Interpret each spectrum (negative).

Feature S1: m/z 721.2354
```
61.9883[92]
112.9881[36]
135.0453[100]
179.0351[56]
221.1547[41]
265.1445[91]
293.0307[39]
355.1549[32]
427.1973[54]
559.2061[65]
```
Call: The ion is C34H41O17-. (p = 0.98). Energy setting: 27.5.
Assigned peaks: 112.9881 C4HO4- | 135.0453 C8H7O2- | 179.0351 C9H7O4- | 221.1547 C14H21O2- | 265.1445 C15H21O4- | 293.0307 C13H9O8- | 427.1973 C21H31O9- | 559.2061 C25H35O14-

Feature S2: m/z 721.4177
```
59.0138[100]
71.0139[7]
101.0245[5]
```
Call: C39H61O12-; most likely C39H62O12 as [M-H]-. No structure assigned. (p = 0.95). Energy setting: 27.5.
Assigned peaks: 59.0138 C2H3O2- | 71.0139 C3H3O2- | 101.0245 C4H5O3-

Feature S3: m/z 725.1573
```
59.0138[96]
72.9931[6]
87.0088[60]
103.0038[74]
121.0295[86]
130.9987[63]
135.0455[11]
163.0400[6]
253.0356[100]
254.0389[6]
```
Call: Tentative composition C31H33O20-. (p = 0.59). Energy setting: 27.5.
Assigned peaks: 59.0138 C2H3O2- | 72.9931 C2HO3- | 87.0088 C3H3O3- | 103.0038 C3H3O4- | 121.0295 C7H5O2- | 130.9987 C4H3O5- | 135.0455 C8H7O2- | 163.0400 C9H7O3- | 253.0356 C11H9O7-

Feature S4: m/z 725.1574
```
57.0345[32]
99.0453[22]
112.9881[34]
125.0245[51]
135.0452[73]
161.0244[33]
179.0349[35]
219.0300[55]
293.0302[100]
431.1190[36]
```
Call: The ion is C31H33O20-. (p = 0.97). Energy setting: 27.5.
Assigned peaks: 57.0345 C3H5O- | 99.0453 C5H7O2- | 112.9881 C4HO4- | 125.0245 C6H5O3- | 135.0452 C8H7O2- | 161.0244 C9H5O3- | 179.0349 C9H7O4- | 219.0300 C11H7O5- | 293.0302 C13H9O8-

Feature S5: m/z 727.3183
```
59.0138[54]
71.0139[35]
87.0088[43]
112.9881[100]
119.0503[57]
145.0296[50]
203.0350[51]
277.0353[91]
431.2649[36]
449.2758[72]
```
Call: Tentative composition C35H51O16-. (p = 0.60). Energy setting: 27.5.
Assigned peaks: 59.0138 C2H3O2- | 71.0139 C3H3O2- | 87.0088 C3H3O3- | 112.9881 C4HO4- | 119.0503 C8H7O- | 145.0296 C9H5O2- | 203.0350 C11H7O4- | 277.0353 C13H9O7- | 449.2758 C22H41O9-

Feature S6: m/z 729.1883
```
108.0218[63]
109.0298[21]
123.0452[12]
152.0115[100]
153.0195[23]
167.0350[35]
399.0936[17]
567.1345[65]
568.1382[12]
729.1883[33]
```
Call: C31H37O20-; most likely C31H38O20 as [M-H]-. No structure assigned. Class: Tannins. (p = 0.99). Energy setting: 27.5.
Assigned peaks: 108.0218 C6H4O2-• | 109.0298 C6H5O2- | 123.0452 C7H7O2- | 152.0115 C7H4O4-• | 153.0195 C7H5O4- | 167.0350 C8H7O4- | 399.0936 C17H19O11- | 729.1883 precursor

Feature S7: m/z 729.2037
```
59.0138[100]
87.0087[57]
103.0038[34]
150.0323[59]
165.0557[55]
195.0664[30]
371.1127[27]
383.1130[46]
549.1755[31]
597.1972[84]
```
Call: C35H37O17-; most likely C35H38O17 as [M-H]-. No structure assigned. Class: 2-arylbenzofuran flavonoids. (p = 0.97). Energy setting: 27.5.
Assigned peaks: 59.0138 C2H3O2- | 87.0087 C3H3O3- | 103.0038 C3H3O4- | 150.0323 C8H6O3-• | 165.0557 C9H9O3- | 195.0664 C10H11O4-

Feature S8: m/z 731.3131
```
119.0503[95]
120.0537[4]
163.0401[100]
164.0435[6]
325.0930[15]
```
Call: Tentative composition C34H51O17-. (p = 0.66). Energy setting: 27.5.
Assigned peaks: 119.0503 C8H7O- | 163.0401 C9H7O3- | 325.0930 C15H17O8-

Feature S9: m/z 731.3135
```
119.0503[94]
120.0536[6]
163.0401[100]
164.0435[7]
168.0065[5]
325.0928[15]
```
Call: Tentative composition C34H51O17-. (p = 0.66). Energy setting: 27.5.
Assigned peaks: 119.0503 C8H7O- | 163.0401 C9H7O3- | 325.0928 C15H17O8-

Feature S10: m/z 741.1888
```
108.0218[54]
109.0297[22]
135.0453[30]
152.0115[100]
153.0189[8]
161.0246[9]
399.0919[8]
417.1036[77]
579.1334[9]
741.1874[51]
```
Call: The ion is C32H37O20-. (p = 0.99). Energy setting: 27.5.
Assigned peaks: 108.0218 C6H4O2-• | 109.0297 C6H5O2- | 135.0453 C8H7O2- | 152.0115 C7H4O4-• | 153.0189 C7H5O4- | 161.0246 C9H5O3- | 741.1874 precursor

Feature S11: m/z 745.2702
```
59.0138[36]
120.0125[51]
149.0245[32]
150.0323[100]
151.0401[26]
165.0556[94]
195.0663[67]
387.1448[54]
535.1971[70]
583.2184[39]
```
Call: The ion is C37H45O16-. Class: Lignan glycosides. (p = 1.00). Energy setting: 27.5.
Assigned peaks: 59.0138 C2H3O2- | 149.0245 C8H5O3- | 150.0323 C8H6O3-• | 151.0401 C8H7O3- | 165.0556 C9H9O3- | 195.0663 C10H11O4- | 583.2184 C31H35O11-

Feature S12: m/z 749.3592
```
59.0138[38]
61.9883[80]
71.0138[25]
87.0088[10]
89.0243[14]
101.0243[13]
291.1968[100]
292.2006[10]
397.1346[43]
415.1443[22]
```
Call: The ion is C35H57O17-. (p = 0.90). Energy setting: 27.5.
Assigned peaks: 59.0138 C2H3O2- | 71.0138 C3H3O2- | 87.0088 C3H3O3- | 89.0243 C3H5O3- | 101.0243 C4H5O3- | 291.1968 C18H27O3-

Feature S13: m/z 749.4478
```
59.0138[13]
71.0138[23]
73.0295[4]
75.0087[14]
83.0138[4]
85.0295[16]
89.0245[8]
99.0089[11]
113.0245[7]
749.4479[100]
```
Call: C41H65O12-; most likely C41H66O12 as [M-H]-. No structure assigned. (p = 0.99). Energy setting: 27.5.
Assigned peaks: 59.0138 C2H3O2- | 71.0138 C3H3O2- | 73.0295 C3H5O2- | 75.0087 C2H3O3- | 83.0138 C4H3O2- | 85.0295 C4H5O2- | 89.0245 C3H5O3- | 99.0089 C4H3O3- | 113.0245 C5H5O3- | 749.4479 precursor

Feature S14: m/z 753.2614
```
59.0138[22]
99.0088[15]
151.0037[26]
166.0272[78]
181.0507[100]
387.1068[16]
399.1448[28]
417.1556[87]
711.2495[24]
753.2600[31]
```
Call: The ion is C35H45O18-. Class: Lignan glycosides. (p = 1.00). Energy setting: 27.5.
Assigned peaks: 59.0138 C2H3O2- | 99.0088 C4H3O3- | 166.0272 C8H6O4-• | 181.0507 C9H9O4- | 417.1556 C22H25O8- | 753.2600 precursor

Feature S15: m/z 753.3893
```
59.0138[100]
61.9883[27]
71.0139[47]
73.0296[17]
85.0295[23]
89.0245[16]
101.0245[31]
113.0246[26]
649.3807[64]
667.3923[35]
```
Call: The ion is C35H61O17-. (p = 0.96). Energy setting: 27.5.
Assigned peaks: 59.0138 C2H3O2- | 71.0139 C3H3O2- | 73.0296 C3H5O2- | 85.0295 C4H5O2- | 89.0245 C3H5O3- | 101.0245 C4H5O3- | 113.0246 C5H5O3- | 649.3807 C32H57O13- | 667.3923 C32H59O14-

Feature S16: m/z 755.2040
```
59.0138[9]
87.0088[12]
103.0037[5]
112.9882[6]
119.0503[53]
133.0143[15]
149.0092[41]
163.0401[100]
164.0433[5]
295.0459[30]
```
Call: Tentative composition C33H39O20-. (p = 0.81). Energy setting: 27.5.
Assigned peaks: 59.0138 C2H3O2- | 87.0088 C3H3O3- | 103.0037 C3H3O4- | 112.9882 C4HO4- | 119.0503 C8H7O- | 133.0143 C4H5O5- | 149.0092 C4H5O6- | 163.0401 C9H7O3- | 295.0459 C13H11O8-

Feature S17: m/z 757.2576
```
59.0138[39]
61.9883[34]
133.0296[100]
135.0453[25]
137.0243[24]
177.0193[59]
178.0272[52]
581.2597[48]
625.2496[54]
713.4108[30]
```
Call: The ion is best explained as C23H48ClF2N4O19-. Energy setting: 27.5.
Assigned peaks: 59.0138 C2H3O2- | 581.2597 C21H42FN2O15- | 625.2496 C22H42FN2O17-

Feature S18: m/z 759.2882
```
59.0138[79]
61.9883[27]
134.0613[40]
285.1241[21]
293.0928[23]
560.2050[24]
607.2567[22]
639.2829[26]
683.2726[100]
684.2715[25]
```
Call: The ion is C39H43N4O12-. Class: Tetrapyrroles and derivatives. (p = 0.97). Energy setting: 27.5.
Assigned peaks: 59.0138 C2H3O2- | 134.0613 C8H8NO- | 560.2050 C30H30N3O8- | 683.2726 C37H39N4O9- | 684.2715 C38H40N2O10-•

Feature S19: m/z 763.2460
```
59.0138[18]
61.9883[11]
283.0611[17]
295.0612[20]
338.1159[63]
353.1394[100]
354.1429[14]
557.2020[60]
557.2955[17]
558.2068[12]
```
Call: The ion is C36H43O18-. (p = 0.97). Energy setting: 27.5.
Assigned peaks: 59.0138 C2H3O2- | 283.0611 C16H11O5- | 295.0612 C17H11O5- | 338.1159 C20H18O5-• | 353.1394 C21H21O5-

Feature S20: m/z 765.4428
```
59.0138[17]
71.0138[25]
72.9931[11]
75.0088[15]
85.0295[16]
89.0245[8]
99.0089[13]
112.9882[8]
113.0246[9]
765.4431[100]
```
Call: The ion is C41H65O13-. Class: Prenol lipids. (p = 0.99). Energy setting: 27.5.
Assigned peaks: 59.0138 C2H3O2- | 71.0138 C3H3O2- | 72.9931 C2HO3- | 75.0088 C2H3O3- | 85.0295 C4H5O2- | 89.0245 C3H5O3- | 99.0089 C4H3O3- | 112.9882 C4HO4- | 113.0246 C5H5O3- | 765.4431 precursor

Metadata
Source given for the study: Pterocarpus macrocarpus
Acquired on: Q Exactive
Dataset: Reference metabolome of Pterocarpus macrocarpus, several tissues, redundant spectra removed
